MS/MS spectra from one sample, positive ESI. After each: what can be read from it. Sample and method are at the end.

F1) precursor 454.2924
strong (>30%): 313.274 [C19H37O3+]
medium (5-30%): 109.101 [C8H13+] 116.071 [C5H10NO2+] 217.167 282.278 [C18H36NO+] 314.278 315.282 339.163 398.335
weak (<5%): 111.113 124.024 159.140 248.104 [C10H19NO4P+] 380.314
Call: [M+H]+ of LPE 16:0, C21H44NO7P (rule-based lipid annotation). RT 359 s.

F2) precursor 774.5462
strong (>30%): 774.547 [precursor]
weak (<5%): 98.990 142.024 177.130 184.075 185.079 202.011 [C3H9NO7P+] 272.128 [C16H18NO3+] 285.188 346.272 361.276 [C23H37O3+] 362.282 612.497 682.523 [C39H73NO6P+ (C6H4O lost)]
Call: The ion is best explained as C45H77NO7P+. RT 532 s.

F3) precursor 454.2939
strong (>30%): 98.985 [H4O4P+] 313.274 [C19H37O3+]
medium (5-30%): 101.061 116.069 [C5H10NO2+] 121.104 129.070 [C10H9+] 131.091 155.012 173.021 [C3H10O6P+] 182.019 282.277 314.281 325.263 380.319
Call: Lipid: LPE 16:0 (C21H44NO7P, [M+H]+). RT 360 s.

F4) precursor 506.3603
strong (>30%): 104.106 [C5H14NO+] 184.073 [C5H15NO4P+] 506.360 [precursor]
medium (5-30%): 121.099 123.113 125.003 133.100 147.116 [C11H15+] 166.063 [C5H13NO3P+] 173.144 184.102 262.107 293.046 363.297
Call: Ion formula C26H53NO6P+; adduct and structure open. Class: Glycerophospholipids. (p = 1.00). RT 357 s.

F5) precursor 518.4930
strong (>30%): 262.255 [C18H32N+]
medium (5-30%): 95.072 97.107 105.079 109.106 122.095 149.096 [C10H13O+] 175.153 208.092 263.247 278.264 319.143 400.787 516.446
Call: Ion formula C34H64NO2+; adduct and structure open. (p = 0.91). RT 573 s.

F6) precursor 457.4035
strong (>30%): 317.283 [C22H37O+] 441.373 [C30H49O2+ (CH4 lost)]
medium (5-30%): 121.102 [C9H13+] 143.084 [C11H11+] 183.114 185.134 [C14H17+] 318.286 331.298 [C23H39O+] 407.365 [C30H47+ (CH6O2 lost)] 423.360 [C30H47O+ (CH6O lost)] 425.379 [C30H49O+ (CH4O lost)] 439.394 [C31H51O+ (H2O lost)] 442.380 457.404 [precursor]
Call: Ion formula probably C31H53O2+. (p = 0.90). RT 485 s.

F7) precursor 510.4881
strong (>30%): 250.252 [C17H32N+]
medium (5-30%): 238.252 [C16H32N+] 251.257 268.260
Call: Likely formula C32H63NO3 ([M+H]+, ion C32H64NO3+). Class: Sphingolipids. (p = 1.00). RT 555 s.

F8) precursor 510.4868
strong (>30%): 264.268 [C18H34N+]
medium (5-30%): 208.202 224.236 [C15H30N+] 236.237 [C16H30N+] 252.268 [C17H34N+] 254.247 [C16H32NO+] 265.268 282.282 [C18H36NO+]
weak (<5%): 95.083 256.281 340.294 363.785 452.380
Call: Cer 18:1;O2/14:0, C32H63NO3, [M+H]+; ceramide by its class-specific fragments. RT 563 s.

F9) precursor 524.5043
strong (>30%): 264.269 [C18H34N+]
medium (5-30%): 250.251 [C17H32N+] 252.268 [C17H34N+] 265.272 282.281 [C18H36NO+] 522.593
Call: ceramide; Cer 18:1;O2/15:0; C33H65NO3; [M+H]+. RT 575 s.

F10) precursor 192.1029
strong (>30%): 192.102 [precursor]
medium (5-30%): 108.079 122.061 [C7H8NO+ (C4H6O lost)] 131.072 134.060 [C8H8NO+ (C3H6O lost)] 150.093 [C9H12NO+ (C2H2O lost)] 150.967 174.090
weak (<5%): 121.077 149.077 151.935
Call: Ion formula C11H14NO2+; adduct and structure open. (p = 1.00). RT 142 s.

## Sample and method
Sample origin: Oculina patagonica
MS platform: maXis
Treatment: infected with both Vibrio species
Method: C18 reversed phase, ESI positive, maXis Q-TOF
Setting: 20 °C
Material: coral tissue
Title: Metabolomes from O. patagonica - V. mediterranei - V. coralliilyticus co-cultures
